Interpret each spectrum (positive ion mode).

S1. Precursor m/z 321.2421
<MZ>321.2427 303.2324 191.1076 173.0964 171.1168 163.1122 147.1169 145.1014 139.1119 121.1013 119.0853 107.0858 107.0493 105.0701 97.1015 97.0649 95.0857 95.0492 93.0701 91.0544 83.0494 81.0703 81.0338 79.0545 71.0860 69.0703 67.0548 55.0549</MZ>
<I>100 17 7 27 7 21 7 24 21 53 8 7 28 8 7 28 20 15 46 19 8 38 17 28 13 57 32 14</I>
<label>"C20H33O3+ (precursor)" "C20H31O2+ loss of H2O" "C12H15O2+ loss of C8H18O" "C12H13O+ loss of C8H20O2" "C13H15+ loss of C7H18O3" "C11H15O+ loss of C9H18O2" "C11H15+ loss of C9H18O3" "C11H13+ loss of C9H20O3" "C9H15O+ loss of C11H18O2" "C9H13+" "C9H11+" "C8H11+" "C7H7O+" "C8H9+" "C7H13+" "C6H9O+" "C7H11+" "C6H7O+" "C7H9+" "C7H7+" "C5H7O+" "C6H9+" "C5H5O+" "C6H7+" "C5H11+" "C5H9+" "C5H7+" "C4H7+"</label>
Call: Ion formula C20H33O3+; adduct and structure open. RT = 5.8 min

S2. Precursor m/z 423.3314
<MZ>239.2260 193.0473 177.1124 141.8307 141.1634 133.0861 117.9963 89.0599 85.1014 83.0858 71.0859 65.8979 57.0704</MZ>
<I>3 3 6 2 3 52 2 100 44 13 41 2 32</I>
<label>"" "" "C8H17O4+" "" "" "C6H13O3+" "" "C4H9O2+" "C6H13+" "C6H11+" "C5H11+" "" "C4H9+"</label>
Call: Ion formula C22H47O7+; adduct and structure open. Class: Organooxygen compounds. RT = 6.0 min

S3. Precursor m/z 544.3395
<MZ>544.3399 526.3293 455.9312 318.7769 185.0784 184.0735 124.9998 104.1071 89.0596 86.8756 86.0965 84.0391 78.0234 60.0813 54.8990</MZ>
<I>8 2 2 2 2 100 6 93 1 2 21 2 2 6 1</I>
<label>"C28H51NO7P+ (precursor)" "" "" "" "" "C5H15NO4P+" "C2H6O4P+" "C5H14NO+" "" "" "C5H12N+" "" "" "C3H10N+" ""</label>
Call: Lipid: LPC 20:4 (C28H50NO7P, [M+H]+). Double-bond position and branching are not determined. RT = 6.1 min

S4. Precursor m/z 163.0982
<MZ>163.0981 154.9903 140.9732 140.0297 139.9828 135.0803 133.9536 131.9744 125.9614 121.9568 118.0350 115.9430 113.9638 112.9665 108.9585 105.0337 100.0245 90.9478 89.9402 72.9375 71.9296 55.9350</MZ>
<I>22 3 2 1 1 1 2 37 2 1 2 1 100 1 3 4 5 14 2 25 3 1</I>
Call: No confident match or formula. RT = 6.3 min

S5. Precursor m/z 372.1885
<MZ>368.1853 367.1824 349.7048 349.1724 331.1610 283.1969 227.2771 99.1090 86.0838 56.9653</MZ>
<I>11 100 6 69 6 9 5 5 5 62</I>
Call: Unassigned. RT = 6.3 min

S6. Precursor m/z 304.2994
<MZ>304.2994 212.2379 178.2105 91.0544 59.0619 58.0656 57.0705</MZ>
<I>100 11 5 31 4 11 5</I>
<label>"C21H38N+ (precursor)" "C14H30N+ loss of C7H8" "" "C7H7+" "" "C3H8N+" "C4H9+"</label>
Call: Benzododecinium, CCCCCCCCCCCC[N+](C)(C)Cc1ccccc1 or a close isomer (C21H38N, [M]+). Class: Benzene and substituted derivatives. RT = 6.3 min.
Candidates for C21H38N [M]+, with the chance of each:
- Benzododecinium, CCCCCCCCCCCC[N+](C)(C)Cc1ccccc1, p=0.95
- something else, p=0.05

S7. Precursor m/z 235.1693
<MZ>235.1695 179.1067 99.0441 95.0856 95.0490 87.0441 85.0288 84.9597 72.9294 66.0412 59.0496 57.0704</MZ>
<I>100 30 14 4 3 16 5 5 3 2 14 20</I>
<label>"C15H23O2+ (precursor)" "C11H15O2+ loss of C4H8" "C5H7O2+ loss of C10H16" "C7H11+ loss of C8H12O2" "C6H7O+ loss of C9H16O" "C4H7O2+ loss of C11H16" "C4H5O2+ loss of C11H18" "" "" "" "C3H7O+ loss of C12H16O" "C4H9+ loss of C11H14O2"</label>
Call: Ion formula C15H23O2+; adduct and structure open. RT = 6.3 min

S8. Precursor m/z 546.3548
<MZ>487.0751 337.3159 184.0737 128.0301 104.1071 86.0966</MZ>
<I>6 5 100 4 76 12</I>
<label>"" "" "C5H15NO4P+" "" "C5H14NO+" "C5H12N+"</label>
Call: [M+H]+ of LPC 20:3, C28H52NO7P (rule-based lipid annotation). The chain is known only by its carbons and double bonds. RT = 6.3 min

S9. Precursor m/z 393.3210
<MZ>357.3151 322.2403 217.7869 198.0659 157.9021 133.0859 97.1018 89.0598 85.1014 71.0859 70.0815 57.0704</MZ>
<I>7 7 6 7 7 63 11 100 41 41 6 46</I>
<label>"" "" "" "" "" "" "C7H13+" "" "C6H13+" "C5H11+" "" "C4H9+"</label>
Call: Ion formula C21H45O6+; adduct and structure open. Class: Organooxygen compounds. RT = 6.3 min

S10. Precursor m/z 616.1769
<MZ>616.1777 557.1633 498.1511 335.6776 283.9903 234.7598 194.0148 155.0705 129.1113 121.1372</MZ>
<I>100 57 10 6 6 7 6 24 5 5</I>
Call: Unknown. RT = 6.4 min

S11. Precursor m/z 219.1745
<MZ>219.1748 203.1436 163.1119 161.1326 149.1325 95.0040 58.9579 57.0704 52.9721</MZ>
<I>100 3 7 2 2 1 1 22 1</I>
<label>"C15H23O+ (precursor)" "C14H19O+ loss of CH4" "C11H15O+ loss of C4H8" "C12H17+ loss of C3H6O" "C11H17+ loss of C4H6O" "" "" "C4H9+ loss of C11H14O" ""</label>
Call: Ion formula C15H23O+; adduct and structure open. RT = 6.5 min

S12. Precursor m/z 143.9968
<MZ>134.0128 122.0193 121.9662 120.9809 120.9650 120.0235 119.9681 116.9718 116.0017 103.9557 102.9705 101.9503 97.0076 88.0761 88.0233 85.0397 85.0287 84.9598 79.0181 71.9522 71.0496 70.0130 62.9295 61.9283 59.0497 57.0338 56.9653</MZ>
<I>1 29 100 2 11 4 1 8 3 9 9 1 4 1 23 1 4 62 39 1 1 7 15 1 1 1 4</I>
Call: No annotation. RT = 6.6 min

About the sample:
Source: Homo sapiens
Mass spectrometer: Q Exactive
Material: saliva
Extract: 80% methanol
Time: 19:00 h
Study: SEED - Saliva Dataset
Tags: saliva, human, SEED
MassIVE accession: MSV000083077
